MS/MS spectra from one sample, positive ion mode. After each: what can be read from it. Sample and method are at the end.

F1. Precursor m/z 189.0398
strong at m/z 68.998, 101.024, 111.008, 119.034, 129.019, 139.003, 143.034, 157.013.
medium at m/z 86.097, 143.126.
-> Best formula C7H8O6 as [M+H]+; not identified further. RT = 0.5 min.
Peaks: 157.013 = C6H5O5+; 143.034 = C6H7O4+; 129.019 = C5H5O4+; 119.034 = C4H7O4+; 111.008 = C5H3O3+; 101.024 = C4H5O3+; 68.998 = C3HO2+

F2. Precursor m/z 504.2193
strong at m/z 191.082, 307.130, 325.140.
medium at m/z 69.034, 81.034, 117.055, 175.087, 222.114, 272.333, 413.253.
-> The ion is C21H34N3O11+. Another ion of the same compound would help confirm this. (p = 0.91). RT = 1.1 min.
Peaks: 325.140 = C15H21N2O6+; 307.130 = C15H19N2O5+; 222.114 = C12H16NO3+; 191.082 = C10H11N2O2+; 175.087 = C10H11N2O+; 117.055 = C5H9O3+; 81.034 = C5H5O+; 69.034 = C4H5O+

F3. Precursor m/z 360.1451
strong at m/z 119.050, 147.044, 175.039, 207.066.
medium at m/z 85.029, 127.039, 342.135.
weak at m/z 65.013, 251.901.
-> Ion C19H22NO6+, likely [M+H]+ of C19H21NO6; structure open. Class: Cinnamic acids and derivatives. (p = 0.96). RT = 1.5 min.
Chance of each structure for C19H21NO6 [M+H]+: 0.13 COc1cc(C=CC(=O)NCCc2ccc(O)c(O)c2)cc(OC)c1O; 0.04 COc1cc(C=CC(=O)NCC(O)c2ccc(O)cc2)cc(OC)c1O (in silico); 0.83 other
Peaks: 342.135 = C19H20NO5+; 207.066 = C11H11O4+; 175.039 = C10H7O3+; 147.044 = C9H7O2+; 127.039 = C6H7O3+; 119.050 = C8H7O+; 85.029 = C4H5O2+

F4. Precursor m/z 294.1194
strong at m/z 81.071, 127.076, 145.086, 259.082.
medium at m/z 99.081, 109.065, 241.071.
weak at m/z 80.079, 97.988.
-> Ion C11H20NO8+, likely [M+NH4]+ of C11H16O8; structure open. (p = 0.98). RT = 1.2 min.
Peaks: 259.082 = C11H15O7+; 241.071 = C11H13O6+; 145.086 = C7H13O3+; 127.076 = C7H11O2+; 109.065 = C7H9O+; 99.081 = C6H11O+; 81.071 = C6H9+

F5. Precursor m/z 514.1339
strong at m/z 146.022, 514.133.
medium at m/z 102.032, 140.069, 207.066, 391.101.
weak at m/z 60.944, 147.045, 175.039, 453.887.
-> Ion C23H25NNaO11+, likely [M+Na]+ of C23H25NO11; structure open. Class: Cinnamic acids and derivatives. Another ion of the same compound would help confirm this. (p = 0.91). RT = 1.1 min.
Peaks: 514.133 = precursor; 391.101 = C17H20NaO9+; 207.066 = C11H11O4+; 175.039 = C10H7O3+; 146.022 = C6H5NNaO2+; 140.069 = C5H11NNaO2+; 102.032 = C5H5NNa+

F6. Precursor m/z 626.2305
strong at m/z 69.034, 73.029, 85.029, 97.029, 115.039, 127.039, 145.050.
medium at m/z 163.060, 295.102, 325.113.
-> Ion C25H40NO17+, likely [M+NH4]+ of C25H36O17; structure open. (p = 0.99). RT = 1.0 min.
Peaks: 325.113 = C12H21O10+; 295.102 = C11H19O9+; 163.060 = C6H11O5+; 145.050 = C6H9O4+; 127.039 = C6H7O3+; 115.039 = C5H7O3+; 97.029 = C5H5O2+; 85.029 = C4H5O2+; 73.029 = C3H5O2+; 69.034 = C4H5O+

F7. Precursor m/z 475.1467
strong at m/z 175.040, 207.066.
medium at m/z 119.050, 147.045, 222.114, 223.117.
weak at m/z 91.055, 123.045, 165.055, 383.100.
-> The ion is C20H27O13+. (p = 0.99). RT = 1.2 min.
Peaks: 207.066 = C11H11O4+; 175.040 = C10H7O3+; 147.045 = C9H7O2+; 119.050 = C8H7O+; 91.055 = C7H7+

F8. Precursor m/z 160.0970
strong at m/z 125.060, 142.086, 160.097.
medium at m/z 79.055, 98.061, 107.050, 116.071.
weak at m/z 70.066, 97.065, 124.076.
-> The ion is C7H14NO3+. (p = 0.99). RT = 0.2 min.
Peaks: 160.097 = precursor; 142.086 = C7H12NO2+; 125.060 = C7H9O2+; 116.071 = C5H10NO2+; 107.050 = C7H7O+; 98.061 = C5H8NO+; 79.055 = C6H7+

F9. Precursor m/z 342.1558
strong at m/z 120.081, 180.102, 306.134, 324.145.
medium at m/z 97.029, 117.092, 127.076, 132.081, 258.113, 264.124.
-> Ion C16H24NO7+, likely [M+H]+ of C16H23NO7; structure open. Class: Carboxylic acids and derivatives. (p = 0.99). RT = 0.9 min.
Chance of each structure for C16H23NO7 [M+H]+: 0.20 COC(=O)C(Cc1ccccc1)NCC(=O)C(O)C(O)C(O)CO; 0.06 COC(=O)C(Cc1ccccc1)NCC1(O)OC(CO)C(O)C1O (in silico); 0.74 other
Peaks: 324.145 = C16H22NO6+; 306.134 = C16H20NO5+; 264.124 = C14H18NO4+; 258.113 = C15H16NO3+; 180.102 = C10H14NO2+; 132.081 = C9H10N+; 127.076 = C7H11O2+; 120.081 = C8H10N+; 117.092 = C6H13O2+; 97.029 = C5H5O2+

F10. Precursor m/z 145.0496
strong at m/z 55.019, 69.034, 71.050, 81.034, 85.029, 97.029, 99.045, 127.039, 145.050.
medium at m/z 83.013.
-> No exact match. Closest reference: Monomethyl glutaric acid, COC(=O)CCCC(=O)O ([M+H-H2O]+ 129.0546), shifted by +15.9949 (+O). 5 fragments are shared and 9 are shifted. Ion formula C6H9O4+. Probably an extra oxygen (hydroxylated or oxidized form); the site is not known. The scaffold is a hypothesis. RT = 0.2 min.
Peaks: 145.050 = precursor; 127.039 = C6H7O3+; 99.045 = C5H7O2+; 97.029 = C5H5O2+; 85.029 = C4H5O2+; 81.034 = C5H5O+; 71.050 = C4H7O+; 69.034 = C4H5O+; 55.019 = C3H3O+

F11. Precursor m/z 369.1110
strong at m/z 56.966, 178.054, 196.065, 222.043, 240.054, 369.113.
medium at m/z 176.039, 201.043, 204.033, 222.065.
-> Not annotated. RT = 0.6 min

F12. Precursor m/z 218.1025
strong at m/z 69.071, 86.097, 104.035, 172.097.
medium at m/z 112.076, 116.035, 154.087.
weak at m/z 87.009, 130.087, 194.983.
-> Ion C9H16NO5+, likely [M+H]+ of C9H15NO5; structure open. Class: Carboxylic acids and derivatives. (p = 1.00). RT = 1.1 min.
Chance of each structure for C9H15NO5 [M+H]+: 0.19 2-[(2-carboxyacetyl)amino]-3-methylpentanoic acid, CCC(C)C(NC(=O)CC(=O)O)C(=O)O (in silico); 0.81 other
Peaks: 172.097 = C8H14NO3+; 154.087 = C8H12NO2+; 130.087 = C6H12NO2+; 116.035 = C4H6NO3+; 112.076 = C6H10NO+; 104.035 = C3H6NO3+; 86.097 = C5H12N+; 69.071 = C5H9+

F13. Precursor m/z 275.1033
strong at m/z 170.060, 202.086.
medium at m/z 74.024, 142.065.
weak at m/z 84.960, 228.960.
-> Ion C14H15N2O4+, likely [M+H]+ of C14H14N2O4; structure open. Class: Harmala alkaloids. (p = 0.98). RT = 1.3 min.
Chance of each structure for C14H14N2O4 [M+H]+: 0.19 COC(=O)C1NC(C(=O)O)Cc2c1[nH]c1ccccc21 (in silico); 0.81 other
Peaks: 202.086 = C12H12NO2+; 170.060 = C11H8NO+; 142.065 = C10H8N+; 74.024 = C2H4NO2+

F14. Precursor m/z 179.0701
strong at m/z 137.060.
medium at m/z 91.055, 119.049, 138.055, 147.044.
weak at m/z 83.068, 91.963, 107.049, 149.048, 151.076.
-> The ion is C10H11O3+. Possibly formed in the source. (p = 1.00). RT = 0.6 min.
Peaks: 147.044 = C9H7O2+; 137.060 = C8H9O2+; 119.049 = C8H7O+; 91.055 = C7H7+

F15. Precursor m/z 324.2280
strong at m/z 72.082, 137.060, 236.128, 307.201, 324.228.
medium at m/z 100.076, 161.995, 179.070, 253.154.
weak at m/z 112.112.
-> Ion C17H30N3O3+, likely [M+H]+ of C17H29N3O3; structure open. Class: Phenols. (p = 0.99). RT = 0.5 min.
Chance of each structure for C17H29N3O3 [M+H]+: 0.19 COc1cc(CCC(=O)NCCCNCCCCN)ccc1O (in silico); 0.03 COc1cc(CCC(=O)NCCCCNCCCN)ccc1O (in silico); 0.78 other
Peaks: 324.228 = precursor; 307.201 = C17H27N2O3+; 253.154 = C13H21N2O3+; 236.128 = C13H18NO3+; 137.060 = C8H9O2+; 112.112 = C7H14N+; 100.076 = C5H10NO+; 72.082 = C4H10N+

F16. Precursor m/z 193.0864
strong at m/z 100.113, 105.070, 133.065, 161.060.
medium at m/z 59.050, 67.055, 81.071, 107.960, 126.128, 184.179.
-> The ion is C11H13O3+. (p = 1.00). RT = 1.1 min.
Chance of each structure for C11H14O4 [M+H-H2O]+: 0.13 Sinapyl alcohol, COc1cc(C=CCO)cc(OC)c1O; 0.87 other
Peaks: 161.060 = C10H9O2+; 133.065 = C9H9O+; 105.070 = C8H9+; 81.071 = C6H9+; 67.055 = C5H7+; 59.050 = C3H7O+

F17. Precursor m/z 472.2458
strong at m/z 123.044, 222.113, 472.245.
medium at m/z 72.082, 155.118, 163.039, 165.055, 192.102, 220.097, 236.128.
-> Ion C25H34N3O6+, likely [M+H]+ of C25H33N3O6; structure open. (p = 0.98). RT = 1.0 min.
Chance of each structure for C25H33N3O6 [M+H]+: 0.49 O=C(C=Cc1ccc(O)c(O)c1)NCCCNCCCCNC(=O)CCc1ccc(O)c(O)c1; 0.05 NCCCNCCCCN(C(=O)C=Cc1ccc(O)c(O)c1)C(=O)CCc1ccc(O)c(O)c1; 0.04 O=C1CCc2cc(O)c(O)cc2C(c2ccc(O)c(O)c2)CC(=O)NCCCCNCCCN1; 0.42 other
Peaks: 472.245 = precursor; 236.128 = C13H18NO3+; 222.113 = C12H16NO3+; 220.097 = C12H14NO3+; 192.102 = C11H14NO2+; 165.055 = C9H9O3+; 163.039 = C9H7O3+; 155.118 = C8H15N2O+; 123.044 = C7H7O2+; 72.082 = C4H10N+

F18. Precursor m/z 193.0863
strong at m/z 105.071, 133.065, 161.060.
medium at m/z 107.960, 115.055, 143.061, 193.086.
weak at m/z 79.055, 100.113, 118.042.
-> The ion is C11H13O3+. Class: Phenols. (p = 1.00). RT = 1.5 min.
Peaks: 193.086 = precursor; 161.060 = C10H9O2+; 133.065 = C9H9O+; 115.055 = C9H7+; 105.071 = C8H9+; 79.055 = C6H7+

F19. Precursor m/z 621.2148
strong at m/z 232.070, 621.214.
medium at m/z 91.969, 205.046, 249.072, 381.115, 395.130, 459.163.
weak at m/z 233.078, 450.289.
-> Ion C28H38NaO14+, likely [M+Na]+ of C28H38O14; structure open. Class: Lignan glycosides. (p = 0.97). RT = 1.3 min.
Chance of each structure for C28H38O14 [M+Na]+: 0.44 COc1cc(C=CCO)cc(OC)c1OC(CO)C(O)c1cc(OC)c(OC2OC(CO)C(O)C(O)C2O)c(OC)c1; 0.04 COc1cc(C(O)C(COC2OC(CO)C(O)C(O)C2O)Oc2c(OC)cc(CC=CO)cc2OC)cc(OC)c1O; 0.04 COc1cc(OC(CO)C(O)c2cc(OC)c(OC3OC(CO)C(O)C(O)C3O)c(OC)c2)c(OC)cc1C=CCO; 0.48 other
Peaks: 621.214 = precursor; 459.163 = C22H28NaO9+; 381.115 = C16H22NaO9+; 233.078 = C11H14NaO4+; 232.070 = C11H13NaO4+•

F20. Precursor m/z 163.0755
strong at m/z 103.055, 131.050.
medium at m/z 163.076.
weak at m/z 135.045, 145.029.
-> The ion is C10H11O2+. Possibly formed in the source. (p = 1.00). RT = 1.5 min.
Peaks: 163.076 = precursor; 131.050 = C9H7O+; 103.055 = C8H7+

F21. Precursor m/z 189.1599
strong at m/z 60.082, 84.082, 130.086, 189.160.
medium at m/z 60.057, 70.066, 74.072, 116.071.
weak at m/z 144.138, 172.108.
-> The ion is C9H21N2O2+. Class: Carboxylic acids and derivatives. (p = 1.00). RT = 0.2 min.
Peaks: 189.160 = precursor; 144.138 = C8H18NO+; 130.086 = C6H12NO2+; 116.071 = C5H10NO2+; 84.082 = C5H10N+; 70.066 = C4H8N+; 60.082 = C3H10N+

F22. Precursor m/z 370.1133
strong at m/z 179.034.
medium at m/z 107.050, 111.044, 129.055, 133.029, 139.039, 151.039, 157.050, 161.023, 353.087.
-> Ion C16H20NO9+, likely [M+NH4]+ of C16H16O9; structure open. (p = 0.99). RT = 1.1 min.
Chance of each structure for C16H16O9 [M+NH4]+: 0.19 Chlorogenoquinone (Not validated), O=C(C=CC1=CC(=O)C(=O)C=C1)OC1CC(O)(C(=O)O)CC(O)C1O; 0.81 other
Peaks: 353.087 = C16H17O9+; 179.034 = C9H7O4+; 161.023 = C9H5O3+; 157.050 = C7H9O4+; 151.039 = C8H7O3+; 139.039 = C7H7O3+; 133.029 = C8H5O2+; 129.055 = C6H9O3+; 111.044 = C6H7O2+; 107.050 = C7H7O+

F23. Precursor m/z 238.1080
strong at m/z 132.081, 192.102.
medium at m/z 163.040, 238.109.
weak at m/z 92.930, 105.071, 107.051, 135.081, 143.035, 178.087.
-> Ion C12H16NO4+, likely [M+H]+ of C12H15NO4; structure open. Class: Carboxylic acids and derivatives. (p = 0.98). RT = 0.8 min.
Chance of each structure for C12H15NO4 [M+H]+: 0.22 2-(2-carboxyethylamino)-3-phenylpropanoic acid, O=C(O)CCNC(Cc1ccccc1)C(=O)O (in silico); 0.78 other
Peaks: 238.109 = precursor; 192.102 = C11H14NO2+; 178.087 = C10H12NO2+; 163.040 = C9H7O3+; 143.035 = C6H7O4+; 132.081 = C9H10N+; 105.071 = C8H9+

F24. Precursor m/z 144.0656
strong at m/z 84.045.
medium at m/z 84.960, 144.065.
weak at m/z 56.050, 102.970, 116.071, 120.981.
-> The ion is C6H10NO3+. Class: Carboxylic acids and derivatives. (p = 1.00). RT = 0.5 min.
Chance of each structure: 0.37 Methyl L-pyroglutamate, COC(=O)C1CCC(O)=N1 as [M+H]+; 0.05 Glutamic acid gamma methyl ester, COC(=O)CCC(N)C(=O)O as [M+H-H2O]+; 0.04 methyl glutamate, COC(=O)C(N)CCC(=O)O as [M+H-H2O]+; 0.54 other
Peaks: 144.065 = precursor; 116.071 = C5H10NO2+; 84.045 = C4H6NO+

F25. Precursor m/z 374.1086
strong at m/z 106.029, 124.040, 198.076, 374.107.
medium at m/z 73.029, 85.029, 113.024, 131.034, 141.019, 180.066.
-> Ion C15H20NO10+, likely [M+H]+ of C15H19NO10; structure open. Class: Organooxygen compounds. (p = 0.97). RT = 0.5 min.
Chance of each structure for C15H19NO10 [M+H]+: 0.15 O=C(OCC(O)COC1OC(C(=O)O)C(O)C(O)C1O)c1cccnc1 (in silico); 0.06 O=C(OCC(CO)OC1OC(C(=O)O)C(O)C(O)C1O)c1cccnc1 (in silico); 0.79 other
Peaks: 374.107 = precursor; 198.076 = C9H12NO4+; 180.066 = C9H10NO3+; 141.019 = C6H5O4+; 131.034 = C5H7O4+; 124.040 = C6H6NO2+; 113.024 = C5H5O3+; 106.029 = C6H4NO+; 85.029 = C4H5O2+; 73.029 = C3H5O2+

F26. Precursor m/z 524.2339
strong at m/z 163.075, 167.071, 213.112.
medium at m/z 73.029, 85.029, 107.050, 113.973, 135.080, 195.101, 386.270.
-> Ion C22H38NO13+, likely [M+NH4]+ of C22H34O13; structure open. Class: Organooxygen compounds. (p = 0.98). RT = 1.1 min.
Chance of each structure for C22H34O13 [M+NH4]+: 0.14 COc1cc(CCCO)cc(OC)c1OC1OC(COC2OCC(O)C(O)C2O)C(O)C(O)C1O (in silico); 0.86 other
Peaks: 213.112 = C11H17O4+; 195.101 = C11H15O3+; 167.071 = C9H11O3+; 163.075 = C10H11O2+; 135.080 = C9H11O+; 107.050 = C7H7O+; 85.029 = C4H5O2+; 73.029 = C3H5O2+

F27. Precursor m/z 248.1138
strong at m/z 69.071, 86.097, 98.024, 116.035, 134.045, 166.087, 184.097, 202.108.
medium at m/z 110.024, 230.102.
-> Ion C10H18NO6+, likely [M+H]+ of C10H17NO6; structure open. Class: Carboxylic acids and derivatives. (p = 1.00). RT = 1.1 min.
Chance of each structure for C10H17NO6 [M+H]+: 0.16 CCC(C)C(NC(=O)C(O)CC(=O)O)C(=O)O (in silico); 0.05 CCC(C)C(NC(=O)CC(O)C(=O)O)C(=O)O; 0.79 other
Peaks: 230.102 = C10H16NO5+; 202.108 = C9H16NO4+; 184.097 = C9H14NO3+; 166.087 = C9H12NO2+; 134.045 = C4H8NO4+; 116.035 = C4H6NO3+; 110.024 = C5H4NO2+; 98.024 = C4H4NO2+; 86.097 = C5H12N+; 69.071 = C5H9+

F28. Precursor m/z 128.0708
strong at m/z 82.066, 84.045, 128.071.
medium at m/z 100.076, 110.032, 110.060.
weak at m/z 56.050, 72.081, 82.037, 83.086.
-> The ion is C6H10NO2+. (p = 1.00). RT = 0.5 min.
Chance of each structure for C6H11NO3 [M+H-H2O]+: 0.13 4-amino-5-oxohexanoic acid, CC(=O)C(N)CCC(=O)O; 0.03 Allysine, NC(CCCC=O)C(=O)O; 0.84 other
Peaks: 128.071 = precursor; 110.060 = C6H8NO+; 100.076 = C5H10NO+; 84.045 = C4H6NO+; 82.066 = C5H8N+

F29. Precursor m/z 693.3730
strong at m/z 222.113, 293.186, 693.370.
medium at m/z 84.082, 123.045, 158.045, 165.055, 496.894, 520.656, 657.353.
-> Ion C34H53N4O11+, likely [M+H]+ of C34H52N4O11; structure open. Class: Phenols. (p = 0.97). RT = 0.8 min.
Peaks: 693.370 = precursor; 657.353 = C34H49N4O9+; 293.186 = C16H25N2O3+; 222.113 = C12H16NO3+; 165.055 = C9H9O3+; 158.045 = C6H8NO4+; 123.045 = C7H7O2+; 84.082 = C5H10N+

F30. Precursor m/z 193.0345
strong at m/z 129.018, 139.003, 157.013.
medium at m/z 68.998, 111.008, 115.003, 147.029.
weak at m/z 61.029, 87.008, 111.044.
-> Level 2: Citric acid | C6H8O7 | [M+H]+ | O=C(O)CC(O)(CC(=O)O)C(=O)O. Belongs to Carboxylic acids and derivatives. RT = 0.3 min.
Peaks: 157.013 = C6H5O5+; 147.029 = C5H7O5+; 129.018 = C5H5O4+; 115.003 = C4H3O4+; 111.008 = C5H3O3+; 87.008 = C3H3O3+; 68.998 = C3HO2+

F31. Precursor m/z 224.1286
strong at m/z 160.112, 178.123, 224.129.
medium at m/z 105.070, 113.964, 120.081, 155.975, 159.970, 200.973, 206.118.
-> C12H17NO3, [M+H]+: CC(O)CNC(Cc1ccccc1)C(=O)O or an isomer (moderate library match). RT = 0.7 min.
Peaks: 224.129 = precursor; 206.118 = C12H16NO2+; 178.123 = C11H16NO+; 160.112 = C11H14N+; 120.081 = C8H10N+; 105.070 = C8H9+

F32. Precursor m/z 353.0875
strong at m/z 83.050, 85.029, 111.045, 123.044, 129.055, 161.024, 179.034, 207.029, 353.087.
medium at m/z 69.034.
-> Ion C16H17O9+, likely [M+H]+ of C16H16O9; structure open. (p = 0.86). RT = 0.9 min.
Chance of each structure for C16H16O9 [M+H]+: 0.30 Chlorogenoquinone (Not validated), O=C(C=CC1=CC(=O)C(=O)C=C1)OC1CC(O)(C(=O)O)CC(O)C1O; 0.70 other
Peaks: 353.087 = precursor; 207.029 = C10H7O5+; 179.034 = C9H7O4+; 161.024 = C9H5O3+; 129.055 = C6H9O3+; 123.044 = C7H7O2+; 111.045 = C6H7O2+; 85.029 = C4H5O2+; 83.050 = C5H7O+; 69.034 = C4H5O+

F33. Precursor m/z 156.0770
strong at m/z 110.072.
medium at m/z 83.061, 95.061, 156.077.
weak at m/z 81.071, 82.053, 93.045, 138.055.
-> [M+H]+, C6H9N3O2, NC(Cc1cnc[nH]1)C(=O)O, histidine [level 2]. (Organic acids and derivatives / Carboxylic acids and derivatives). RT = 0.3 min.
Peaks: 156.077 = precursor; 110.072 = C5H8N3+ histidine immonium; 95.061 = C5H7N2+; 93.045 = C5H5N2+; 83.061 = C4H7N2+

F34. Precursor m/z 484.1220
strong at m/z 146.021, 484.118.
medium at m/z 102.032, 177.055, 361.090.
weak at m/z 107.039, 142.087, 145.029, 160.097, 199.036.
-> Ion C22H23NNaO10+, likely [M+Na]+ of C22H23NO10; structure open. Class: Cinnamic acids and derivatives. (p = 0.91). RT = 1.1 min.
Peaks: 484.118 = precursor; 361.090 = C16H18NaO8+; 177.055 = C10H9O3+; 146.021 = C6H5NNaO2+; 142.087 = C7H12NO2+; 102.032 = C5H5NNa+

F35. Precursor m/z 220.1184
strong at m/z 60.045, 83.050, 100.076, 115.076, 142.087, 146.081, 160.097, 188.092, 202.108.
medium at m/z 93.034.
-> Ion C9H18NO5+, likely [M+H]+ of C9H17NO5; structure open. (p = 0.86). RT = 0.5 min.
Peaks: 202.108 = C9H16NO4+; 188.092 = C8H14NO4+; 160.097 = C7H14NO3+; 146.081 = C6H12NO3+; 142.087 = C7H12NO2+; 115.076 = C6H11O2+; 100.076 = C5H10NO+; 93.034 = C6H5O+; 83.050 = C5H7O+; 60.045 = C2H6NO+

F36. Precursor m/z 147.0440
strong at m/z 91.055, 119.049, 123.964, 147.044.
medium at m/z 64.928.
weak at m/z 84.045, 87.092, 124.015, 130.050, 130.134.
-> The ion is C9H7O2+. (p = 1.00). RT = 1.4 min.
Peaks: 147.044 = precursor; 119.049 = C8H7O+; 91.055 = C7H7+

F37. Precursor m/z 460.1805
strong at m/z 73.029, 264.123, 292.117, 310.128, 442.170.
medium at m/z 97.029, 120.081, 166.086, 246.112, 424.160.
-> Ion C20H30NO11+, likely [M+H]+ of C20H29NO11; structure open. (p = 0.99). RT = 0.6 min.
Chance of each structure for C20H29NO11 [M+H]+: 0.15 O=C(O)C(Cc1ccccc1)NCC1(O)OCC(O)C(OC2OCC(O)C(O)C2O)C1O (in silico); 0.05 O=C(O)C(Cc1ccccc1)NCC1(O)OCC(OC2OCC(O)C(O)C2O)C(O)C1O (in silico); 0.80 other
Peaks: 442.170 = C20H28NO10+; 424.160 = C20H26NO9+; 310.128 = C15H20NO6+; 292.117 = C15H18NO5+; 264.123 = C14H18NO4+; 246.112 = C14H16NO3+; 166.086 = C9H12NO2+; 120.081 = C8H10N+; 97.029 = C5H5O2+; 73.029 = C3H5O2+

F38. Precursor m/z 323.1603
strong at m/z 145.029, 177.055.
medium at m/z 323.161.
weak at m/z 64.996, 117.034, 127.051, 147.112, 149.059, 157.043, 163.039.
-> Ion C16H23N2O5+, likely [M+H]+ of C16H22N2O5; structure open. Class: Cinnamic acids and derivatives. (p = 1.00). RT = 0.9 min.
Chance of each structure for C16H22N2O5 [M+H]+: 0.12 Feruloyl lysine, COc1cc(C=CC(=O)NCCCCC(N)C(=O)O)ccc1O (in silico); 0.03 COc1cc(C=CC(=O)NC(CCCCN)C(=O)O)ccc1O (in silico); 0.85 other
Peaks: 323.161 = precursor; 177.055 = C10H9O3+; 145.029 = C9H5O2+

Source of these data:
Organism or sample type: Solanum tuberosum
Instrument: Orbitrap
Study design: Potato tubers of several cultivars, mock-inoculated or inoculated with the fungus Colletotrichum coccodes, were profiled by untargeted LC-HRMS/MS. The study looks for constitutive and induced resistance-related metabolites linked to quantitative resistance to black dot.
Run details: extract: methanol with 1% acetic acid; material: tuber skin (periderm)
